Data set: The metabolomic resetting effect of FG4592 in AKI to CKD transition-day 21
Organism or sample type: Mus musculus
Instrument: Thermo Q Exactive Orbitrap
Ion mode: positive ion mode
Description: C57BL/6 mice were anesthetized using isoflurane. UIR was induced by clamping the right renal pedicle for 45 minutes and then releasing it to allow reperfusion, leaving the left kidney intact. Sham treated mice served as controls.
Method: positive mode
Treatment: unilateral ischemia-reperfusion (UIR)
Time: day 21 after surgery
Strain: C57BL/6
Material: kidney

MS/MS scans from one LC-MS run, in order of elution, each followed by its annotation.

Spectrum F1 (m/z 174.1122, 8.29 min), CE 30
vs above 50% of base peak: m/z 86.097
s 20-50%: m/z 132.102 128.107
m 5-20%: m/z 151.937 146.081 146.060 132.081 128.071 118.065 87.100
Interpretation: Likely formula C8H15NO3 ([M+H]+, ion C8H16NO3+). Class: Carboxylic acids and derivatives.
Peak assignments: 86.097 = C5H12N+ | 128.071 = C6H10NO2+ | 128.107 = C7H14NO+ | 132.102 = C6H14NO2+ | 146.081 = C6H12NO3+
Chance of each structure for C8H15NO3 [M+H]+: N-acetyl-l-leucine, CC(=O)NC(CC(C)C)C(=O)O 0.35 | N-Acetyl-allo-isoleucine, CCC(C)C(NC(C)=O)C(=O)O 0.06 | N-acetyl-d-norleucine, CCCCC(NC(C)=O)C(=O)O 0.06 | other 0.53

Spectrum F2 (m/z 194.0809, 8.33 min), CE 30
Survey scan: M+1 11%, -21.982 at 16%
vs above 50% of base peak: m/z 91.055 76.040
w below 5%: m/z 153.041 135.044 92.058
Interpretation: C10H11NO3, seen as [M+H]+; assigned to Phenylacetylglycine, O=C(O)CNC(=O)Cc1ccccc1.
Peak assignments: 76.040 = C2H6NO2+ | 91.055 = C7H7+ benzyl/tropylium | 135.044 = C8H7O2+
Chance of each structure for C10H11NO3 [M+H]+: Phenylacetylglycine, O=C(O)CNC(=O)Cc1ccccc1 0.93 | other 0.07

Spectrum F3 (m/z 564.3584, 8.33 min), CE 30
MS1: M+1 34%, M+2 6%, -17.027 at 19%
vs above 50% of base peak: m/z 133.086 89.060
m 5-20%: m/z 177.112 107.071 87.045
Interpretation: Formula C24H50O13, ion [M+NH4]+. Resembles dodecaethylene glycol (OCCOCCOCCOCCOCCOCCOCCOCCOCCOCCOCCOCCO) but not peak for peak; possibly an isomer. (Organooxygen compounds).
Peak assignments: 87.045 = C4H7O2+ | 89.060 = C4H9O2+ | 133.086 = C6H13O3+ | 177.112 = C8H17O4+

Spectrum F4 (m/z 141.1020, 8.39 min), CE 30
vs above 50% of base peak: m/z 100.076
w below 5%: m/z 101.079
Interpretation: Composition C7H13N2O+; not identified further.
Peak assignments: 100.076 = C5H10NO+

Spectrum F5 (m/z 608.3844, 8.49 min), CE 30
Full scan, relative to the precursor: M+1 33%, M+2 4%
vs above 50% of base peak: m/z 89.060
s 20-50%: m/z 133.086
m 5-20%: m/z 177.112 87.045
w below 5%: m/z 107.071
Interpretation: C26H54O14, [M+NH4]+: HO-PEG13-OH or an isomer (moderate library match). OCCOCCOCCOCCOCCOCCOCCOCCOCCOCCOCCOCCOCCO.
Peak assignments: 87.045 = C4H7O2+ | 89.060 = C4H9O2+ | 133.086 = C6H13O3+ | 177.112 = C8H17O4+

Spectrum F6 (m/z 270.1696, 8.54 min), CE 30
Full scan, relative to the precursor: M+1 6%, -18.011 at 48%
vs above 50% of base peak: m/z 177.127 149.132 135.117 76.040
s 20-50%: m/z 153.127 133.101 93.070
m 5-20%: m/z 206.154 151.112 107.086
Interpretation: Likely formula C14H23NO4 ([M+H]+, ion C14H24NO4+). Class: Carboxylic acids and derivatives.
Peak assignments: 76.040 = C2H6NO2+ | 93.070 = C7H9+ | 107.086 = C8H11+ | 133.101 = C10H13+ | 135.117 = C10H15+ | 149.132 = C11H17+ | 151.112 = C10H15O+ | 153.127 = C10H17O+ | 177.127 = C12H17O+ | 206.154 = C13H20NO+
Chance of each structure for C14H23NO4 [M+H]+: CCCCCC1C(=O)CCC1CC(=O)NCC(=O)O (in silico) 0.12 | other 0.88

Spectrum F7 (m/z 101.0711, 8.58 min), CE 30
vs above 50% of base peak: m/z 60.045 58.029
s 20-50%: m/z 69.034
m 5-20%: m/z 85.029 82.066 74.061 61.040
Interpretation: Composition C4H9N2O+; not identified further.
Peak assignments: 58.029 = C2H4NO+ | 60.045 = C2H6NO+ | 74.061 = C3H8NO+

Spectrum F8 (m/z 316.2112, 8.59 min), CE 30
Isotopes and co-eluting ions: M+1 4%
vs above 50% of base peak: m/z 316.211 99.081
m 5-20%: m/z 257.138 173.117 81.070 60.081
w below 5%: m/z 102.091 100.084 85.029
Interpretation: Composition C16H30NO5+; not identified further.
Peak assignments: 60.081 = C3H10N+ | 81.070 = C6H9+ | 99.081 = C6H11O+ | 102.091 = C5H12NO+ | 173.117 = C9H17O3+ | 257.138 = C13H21O5+ | 316.211 = C16H30NO5+ precursor

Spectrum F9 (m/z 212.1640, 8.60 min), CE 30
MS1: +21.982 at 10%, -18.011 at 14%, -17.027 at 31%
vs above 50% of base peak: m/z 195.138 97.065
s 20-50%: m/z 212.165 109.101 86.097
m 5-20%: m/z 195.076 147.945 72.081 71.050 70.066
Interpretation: Composition C12H22NO2+; not identified further.
Peak assignments: 70.066 = C4H8N+ | 71.050 = C4H7O+ | 72.081 = C4H10N+ | 86.097 = C5H12N+ | 97.065 = C6H9O+ | 109.101 = C8H13+ | 195.138 = C12H19O2+ | 212.165 = C12H22NO2+ precursor

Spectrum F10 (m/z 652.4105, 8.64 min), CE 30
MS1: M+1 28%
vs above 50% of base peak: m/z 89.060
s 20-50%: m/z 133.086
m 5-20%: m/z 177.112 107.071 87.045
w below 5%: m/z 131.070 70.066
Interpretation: [M+NH4]+ of C28H58O15. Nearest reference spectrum HO-PEG14-OH, OCCOCCOCCOCCOCCOCCOCCOCCOCCOCCOCCOCCOCCOCCO; the fit is partial, so an isomer is as likely.
Peak assignments: 87.045 = C4H7O2+ | 89.060 = C4H9O2+ | 131.070 = C6H11O3+ | 133.086 = C6H13O3+ | 177.112 = C8H17O4+

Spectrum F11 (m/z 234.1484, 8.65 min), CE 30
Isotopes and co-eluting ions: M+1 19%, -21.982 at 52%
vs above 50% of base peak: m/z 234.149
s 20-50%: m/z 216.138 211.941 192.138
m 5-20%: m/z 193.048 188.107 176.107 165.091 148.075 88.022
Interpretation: Composition C14H20NO2+; not identified further.
Peak assignments: 148.075 = C9H10NO+ | 165.091 = C10H13O2+ | 176.107 = C11H14NO+ | 188.107 = C12H14NO+ | 192.138 = C12H18NO+ | 216.138 = C14H18NO+ | 234.149 = C14H20NO2+ precursor

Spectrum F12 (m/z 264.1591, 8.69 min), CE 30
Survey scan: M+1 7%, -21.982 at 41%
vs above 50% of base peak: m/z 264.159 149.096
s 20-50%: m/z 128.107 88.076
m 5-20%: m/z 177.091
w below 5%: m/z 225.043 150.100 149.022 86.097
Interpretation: Composition C15H22NO3+; not identified further. Class: Organooxygen compounds.
Peak assignments: 88.076 = C4H10NO+ | 128.107 = C7H14NO+ | 149.096 = C10H13O+ | 177.091 = C11H13O2+ | 264.159 = C15H22NO3+ precursor

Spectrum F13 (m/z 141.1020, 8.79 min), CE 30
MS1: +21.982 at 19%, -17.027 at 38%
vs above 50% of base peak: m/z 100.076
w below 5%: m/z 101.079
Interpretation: Composition C7H13N2O+; not identified further.
Peak assignments: 100.076 = C5H10NO+

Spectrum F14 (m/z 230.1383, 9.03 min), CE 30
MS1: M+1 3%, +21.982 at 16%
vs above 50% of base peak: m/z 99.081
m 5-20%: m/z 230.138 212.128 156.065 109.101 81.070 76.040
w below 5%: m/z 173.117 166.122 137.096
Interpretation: Composition C11H20NO4+; not identified further.
Peak assignments: 76.040 = C2H6NO2+ | 81.070 = C6H9+ | 99.081 = C6H11O+ | 109.101 = C8H13+ | 156.065 = C7H10NO3+ | 166.122 = C10H16NO+ | 212.128 = C11H18NO3+ | 230.138 = C11H20NO4+ precursor

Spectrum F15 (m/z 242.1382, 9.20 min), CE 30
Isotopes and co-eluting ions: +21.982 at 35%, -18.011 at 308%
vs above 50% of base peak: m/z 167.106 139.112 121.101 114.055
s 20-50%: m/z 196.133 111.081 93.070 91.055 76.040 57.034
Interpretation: Likely formula C12H19NO4 ([M+H]+, ion C12H20NO4+). Class: Carboxylic acids and derivatives.
Peak assignments: 57.034 = C3H5O+ | 76.040 = C2H6NO2+ | 91.055 = C7H7+ | 93.070 = C7H9+ | 111.081 = C7H11O+ | 114.055 = C5H8NO2+ | 121.101 = C9H13+ | 139.112 = C9H15O+ | 167.106 = C10H15O2+ | 196.133 = C11H18NO2+

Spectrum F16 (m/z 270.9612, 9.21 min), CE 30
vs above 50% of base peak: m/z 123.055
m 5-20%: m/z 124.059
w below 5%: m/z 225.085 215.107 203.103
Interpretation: No annotation.

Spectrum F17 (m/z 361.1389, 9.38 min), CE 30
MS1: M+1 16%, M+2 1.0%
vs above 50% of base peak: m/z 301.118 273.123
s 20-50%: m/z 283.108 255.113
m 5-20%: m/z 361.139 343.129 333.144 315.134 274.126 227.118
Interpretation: Likely formula C18H20N2O6 ([M+H]+, ion C18H21N2O6+).
Peak assignments: 227.118 = C14H15N2O+ | 255.113 = C15H15N2O2+ | 273.123 = C15H17N2O3+ | 283.108 = C16H15N2O3+ | 301.118 = C16H17N2O4+ | 315.134 = C17H19N2O4+ | 333.144 = C17H21N2O5+ | 343.129 = C18H19N2O5+ | 361.139 = C18H21N2O6+ precursor
Chance of each structure for C18H20N2O6 [M+H]+: CC1=C(CCC(=O)O)C(=Cc2[nH]c(C=O)c(C)c2CCC(=O)O)NC1=O (in silico) 0.09 | Cc1c(-c2[nH]c(C=O)c(CCC(=O)O)c2C)[nH]c(C=O)c1CCC(=O)O (in silico) 0.03 | Cc1c(C=O)[nH]c(-c2[nH]c(C=O)c(C)c2CCC(=O)O)c1CCC(=O)O (in silico) 0.03 | other 0.85

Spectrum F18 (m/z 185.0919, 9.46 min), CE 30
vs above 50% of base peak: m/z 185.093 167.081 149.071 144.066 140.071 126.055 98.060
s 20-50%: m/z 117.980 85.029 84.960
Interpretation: Composition C8H13N2O3+; not identified further.
Peak assignments: 85.029 = C4H5O2+ | 98.060 = C5H8NO+ | 126.055 = C6H8NO2+ | 140.071 = C7H10NO2+ | 144.066 = C6H10NO3+ | 149.071 = C8H9N2O+ | 167.081 = C8H11N2O2+ | 185.093 = C8H13N2O3+ precursor

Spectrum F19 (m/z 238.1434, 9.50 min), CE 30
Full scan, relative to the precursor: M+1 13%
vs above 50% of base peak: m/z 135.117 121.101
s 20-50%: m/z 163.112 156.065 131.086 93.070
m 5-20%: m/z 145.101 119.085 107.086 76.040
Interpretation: Composition C13H20NO3+; not identified further. Class: Carboxylic acids and derivatives.
Peak assignments: 76.040 = C2H6NO2+ | 93.070 = C7H9+ | 107.086 = C8H11+ | 119.085 = C9H11+ | 121.101 = C9H13+ | 131.086 = C10H11+ | 135.117 = C10H15+ | 145.101 = C11H13+ | 156.065 = C7H10NO3+ | 163.112 = C11H15O+

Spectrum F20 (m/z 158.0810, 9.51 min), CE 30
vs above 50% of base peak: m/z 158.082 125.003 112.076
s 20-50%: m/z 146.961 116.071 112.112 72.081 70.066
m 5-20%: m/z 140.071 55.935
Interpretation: Composition C7H12NO3+; not identified further.
Peak assignments: 70.066 = C4H8N+ | 72.081 = C4H10N+ | 112.076 = C6H10NO+ | 116.071 = C5H10NO2+ | 140.071 = C7H10NO2+ | 158.082 = C7H12NO3+ precursor
Chance of each structure for C7H11NO3 [M+H]+: N-acetylproline, CC(=O)N1CCCC1C(=O)O 0.22 | other 0.78

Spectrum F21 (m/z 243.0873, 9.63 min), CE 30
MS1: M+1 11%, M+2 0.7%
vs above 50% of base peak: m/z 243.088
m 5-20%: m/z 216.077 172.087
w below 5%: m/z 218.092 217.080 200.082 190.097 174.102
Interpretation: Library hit: lumichrome; C12H10N4O2; [M+H]+; Cc1cc2nc3nc(O)nc(O)c3nc2cc1C. Isomers are not excluded.
Peak assignments: 172.087 = C10H10N3+ | 200.082 = C11H10N3O+ | 216.077 = C11H10N3O2+ | 243.088 = C12H11N4O2+ precursor

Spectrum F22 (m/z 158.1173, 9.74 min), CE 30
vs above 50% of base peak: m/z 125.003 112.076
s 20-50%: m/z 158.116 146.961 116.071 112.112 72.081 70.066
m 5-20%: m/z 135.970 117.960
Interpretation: Likely formula C8H15NO2 ([M+H]+, ion C8H16NO2+).
Peak assignments: 70.066 = C4H8N+ | 72.081 = C4H10N+ | 112.076 = C6H10NO+ | 112.112 = C7H14N+ | 116.071 = C5H10NO2+ | 158.116 = C8H16NO2+ precursor

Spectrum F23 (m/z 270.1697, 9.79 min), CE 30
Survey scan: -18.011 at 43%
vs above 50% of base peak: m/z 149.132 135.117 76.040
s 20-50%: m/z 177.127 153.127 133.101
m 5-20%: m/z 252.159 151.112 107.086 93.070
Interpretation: Likely formula C14H23NO4 ([M+H]+, ion C14H24NO4+). Class: Carboxylic acids and derivatives.
Peak assignments: 76.040 = C2H6NO2+ | 93.070 = C7H9+ | 107.086 = C8H11+ | 133.101 = C10H13+ | 135.117 = C10H15+ | 149.132 = C11H17+ | 151.112 = C10H15O+ | 153.127 = C10H17O+ | 177.127 = C12H17O+ | 252.159 = C14H22NO3+
Chance of each structure for C14H23NO4 [M+H]+: CCCCCC1C(=O)CCC1CC(=O)NCC(=O)O (in silico) 0.12 | other 0.88

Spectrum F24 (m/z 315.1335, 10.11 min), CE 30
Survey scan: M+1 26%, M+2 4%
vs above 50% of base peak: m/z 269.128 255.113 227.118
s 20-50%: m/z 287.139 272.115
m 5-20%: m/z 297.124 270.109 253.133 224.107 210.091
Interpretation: Likely formula C17H18N2O4 ([M+H]+, ion C17H19N2O4+). Class: Tetrapyrroles and derivatives.
Peak assignments: 210.091 = C14H12NO+ | 224.107 = C15H14NO+ | 227.118 = C14H15N2O+ | 253.133 = C16H17N2O+ | 255.113 = C15H15N2O2+ | 269.128 = C16H17N2O2+ | 272.115 = C15H16N2O3+• | 287.139 = C16H19N2O3+ | 297.124 = C17H17N2O3+
Chance of each structure for C17H18N2O4 [M+H]+: C=CC1=C(C)C(=O)NC1=Cc1[nH]c(C=O)c(CCC(=O)O)c1C 0.18 | C=CC1=C(C)C(=Cc2[nH]c(C=O)c(CCC(=O)O)c2C)NC1=O 0.09 | other 0.73

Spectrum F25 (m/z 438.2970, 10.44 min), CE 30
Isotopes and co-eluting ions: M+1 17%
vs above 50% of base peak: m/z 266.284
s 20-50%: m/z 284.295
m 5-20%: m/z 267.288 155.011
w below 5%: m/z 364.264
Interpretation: Lipid LPE O-16:1 (C21H44NO6P, [M+H]+), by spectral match. Double-bond position and branching are not determined.
Peak assignments: 155.011 = C3H8O5P+ | 266.284 = C18H36N+ | 284.295 = C18H38NO+

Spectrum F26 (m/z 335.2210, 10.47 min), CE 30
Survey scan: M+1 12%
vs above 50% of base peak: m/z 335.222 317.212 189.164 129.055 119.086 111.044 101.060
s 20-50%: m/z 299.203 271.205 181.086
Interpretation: Composition C20H31O4+; not identified further.
Peak assignments: 101.060 = C5H9O2+ | 111.044 = C6H7O2+ | 119.086 = C9H11+ | 129.055 = C6H9O3+ | 181.086 = C10H13O3+ | 189.164 = C14H21+ | 271.205 = C19H27O+ | 317.212 = C20H29O3+ | 335.222 = C20H31O4+ precursor

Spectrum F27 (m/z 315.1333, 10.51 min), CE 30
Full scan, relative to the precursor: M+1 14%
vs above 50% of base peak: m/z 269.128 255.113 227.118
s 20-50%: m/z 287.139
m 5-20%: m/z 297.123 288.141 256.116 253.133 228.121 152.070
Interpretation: Likely formula C17H18N2O4 ([M+H]+, ion C17H19N2O4+). Class: Tetrapyrroles and derivatives.
Peak assignments: 152.070 = C8H10NO2+ | 227.118 = C14H15N2O+ | 253.133 = C16H17N2O+ | 255.113 = C15H15N2O2+ | 269.128 = C16H17N2O2+ | 287.139 = C16H19N2O3+ | 297.123 = C17H17N2O3+
Chance of each structure for C17H18N2O4 [M+H]+: C=CC1=C(C)C(=O)NC1=Cc1[nH]c(C=O)c(CCC(=O)O)c1C 0.27 | C=CC1=C(C)C(=Cc2[nH]c(C=O)c(CCC(=O)O)c2C)NC1=O 0.06 | other 0.67

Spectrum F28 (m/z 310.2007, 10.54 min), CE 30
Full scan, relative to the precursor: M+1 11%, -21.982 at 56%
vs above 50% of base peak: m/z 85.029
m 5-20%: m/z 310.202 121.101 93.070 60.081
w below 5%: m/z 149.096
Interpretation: [M+H]+ of CAR 10:3, C17H27NO4 (rule-based lipid annotation). Double-bond position and branching are not determined.
Peak assignments: 60.081 = C3H10N+ | 85.029 = C4H5O2+ | 93.070 = C7H9+ | 121.101 = C9H13+ | 310.202 = C17H28NO4+ precursor

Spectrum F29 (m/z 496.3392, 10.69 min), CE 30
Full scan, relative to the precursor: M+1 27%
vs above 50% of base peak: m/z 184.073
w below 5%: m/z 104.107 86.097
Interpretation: Level 3: LPC 16:0 | C24H50NO7P | [M+H]+.
Peak assignments: 86.097 = C5H12N+ | 104.107 = C5H14NO+ | 184.073 = C5H15NO4P+

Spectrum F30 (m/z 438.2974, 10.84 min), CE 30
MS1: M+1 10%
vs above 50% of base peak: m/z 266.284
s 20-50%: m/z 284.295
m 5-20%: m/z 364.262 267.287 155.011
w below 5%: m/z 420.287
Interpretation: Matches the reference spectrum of LPE O-16:1: C21H44NO6P, ion [M+H]+. Double-bond position and branching are not determined.
Peak assignments: 155.011 = C3H8O5P+ | 266.284 = C18H36N+ | 284.295 = C18H38NO+ | 364.262 = C18H39NO4P+ | 420.287 = C21H43NO5P+

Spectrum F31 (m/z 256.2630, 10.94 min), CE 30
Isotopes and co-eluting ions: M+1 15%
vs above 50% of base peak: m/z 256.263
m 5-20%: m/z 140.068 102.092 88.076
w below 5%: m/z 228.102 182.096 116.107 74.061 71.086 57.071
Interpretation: [M+H]+ of C16H33NO: Palmitamide, CCCCCCCCCCCCCCCC(N)=O, or an isomer much like it. Class: Fatty Acyls.
Peak assignments: 57.071 = C4H9+ | 71.086 = C5H11+ | 74.061 = C3H8NO+ | 88.076 = C4H10NO+ | 102.092 = C5H12NO+ | 116.107 = C6H14NO+ | 256.263 = C16H34NO+ precursor
Chance of each structure for C16H33NO [M+H]+: Palmitamide, CCCCCCCCCCCCCCCC(N)=O 0.92 | other 0.08

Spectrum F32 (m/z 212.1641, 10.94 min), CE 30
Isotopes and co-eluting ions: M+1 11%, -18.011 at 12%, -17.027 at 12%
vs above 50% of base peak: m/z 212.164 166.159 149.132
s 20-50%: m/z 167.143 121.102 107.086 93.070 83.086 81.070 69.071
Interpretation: Composition C12H22NO2+; not identified further.
Peak assignments: 69.071 = C5H9+ | 81.070 = C6H9+ | 83.086 = C6H11+ | 93.070 = C7H9+ | 107.086 = C8H11+ | 121.102 = C9H13+ | 149.132 = C11H17+ | 166.159 = C11H20N+ | 167.143 = C11H19O+ | 212.164 = C12H22NO2+ precursor

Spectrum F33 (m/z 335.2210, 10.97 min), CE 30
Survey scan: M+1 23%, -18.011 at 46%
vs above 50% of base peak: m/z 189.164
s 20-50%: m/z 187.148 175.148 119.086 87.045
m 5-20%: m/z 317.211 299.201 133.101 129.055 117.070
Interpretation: Composition C20H31O4+; not identified further.
Peak assignments: 87.045 = C4H7O2+ | 117.070 = C9H9+ | 119.086 = C9H11+ | 129.055 = C6H9O3+ | 133.101 = C10H13+ | 175.148 = C13H19+ | 187.148 = C14H19+ | 189.164 = C14H21+ | 299.201 = C20H27O2+ | 317.211 = C20H29O3+

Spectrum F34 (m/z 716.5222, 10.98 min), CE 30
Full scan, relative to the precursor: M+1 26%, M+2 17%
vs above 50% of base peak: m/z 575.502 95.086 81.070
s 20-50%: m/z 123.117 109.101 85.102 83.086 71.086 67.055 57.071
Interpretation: Level 3: PE 34:2 | C39H74NO8P | [M+H]+. Sum composition; the individual chains are not resolved.
Peak assignments: 57.071 = C4H9+ | 67.055 = C5H7+ | 71.086 = C5H11+ | 81.070 = C6H9+ | 83.086 = C6H11+ | 85.102 = C6H13+ | 95.086 = C7H11+ | 109.101 = C8H13+ | 123.117 = C9H15+ | 575.502 = C37H67O4+

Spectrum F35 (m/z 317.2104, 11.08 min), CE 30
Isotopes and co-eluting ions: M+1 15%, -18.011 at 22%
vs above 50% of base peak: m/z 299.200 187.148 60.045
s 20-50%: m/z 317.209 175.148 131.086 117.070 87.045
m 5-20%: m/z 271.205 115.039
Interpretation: Composition C20H29O3+; not identified further.
Peak assignments: 87.045 = C4H7O2+ | 115.039 = C5H7O3+ | 117.070 = C9H9+ | 131.086 = C10H11+ | 175.148 = C13H19+ | 187.148 = C14H19+ | 271.205 = C19H27O+ | 299.200 = C20H27O2+ | 317.209 = C20H29O3+ precursor

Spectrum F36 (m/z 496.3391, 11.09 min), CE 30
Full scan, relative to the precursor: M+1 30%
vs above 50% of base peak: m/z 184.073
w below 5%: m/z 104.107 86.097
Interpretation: Fragments are those of a lysophosphatidylcholine. Mass fits LPC 16:0, C24H50NO7P, as [M+H]+.
Peak assignments: 86.097 = C5H12N+ | 184.073 = C5H15NO4P+

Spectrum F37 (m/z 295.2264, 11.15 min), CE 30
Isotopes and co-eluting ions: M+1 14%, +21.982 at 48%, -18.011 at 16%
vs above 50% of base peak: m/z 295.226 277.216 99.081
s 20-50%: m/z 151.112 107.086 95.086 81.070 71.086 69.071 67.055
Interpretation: Composition C18H31O3+; not identified further. Class: Fatty Acyls.
Peak assignments: 67.055 = C5H7+ | 69.071 = C5H9+ | 71.086 = C5H11+ | 81.070 = C6H9+ | 95.086 = C7H11+ | 99.081 = C6H11O+ | 107.086 = C8H11+ | 151.112 = C10H15O+ | 277.216 = C18H29O2+ | 295.226 = C18H31O3+ precursor

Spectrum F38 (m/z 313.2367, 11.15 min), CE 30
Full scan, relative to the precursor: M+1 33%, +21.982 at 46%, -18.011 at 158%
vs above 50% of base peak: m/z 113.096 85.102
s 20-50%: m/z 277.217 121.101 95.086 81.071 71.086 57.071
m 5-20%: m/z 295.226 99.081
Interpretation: Composition C18H33O4+; not identified further.
Peak assignments: 57.071 = C4H9+ | 71.086 = C5H11+ | 81.071 = C6H9+ | 85.102 = C6H13+ | 95.086 = C7H11+ | 99.081 = C6H11O+ | 113.096 = C7H13O+ | 121.101 = C9H13+ | 277.217 = C18H29O2+ | 295.226 = C18H31O3+
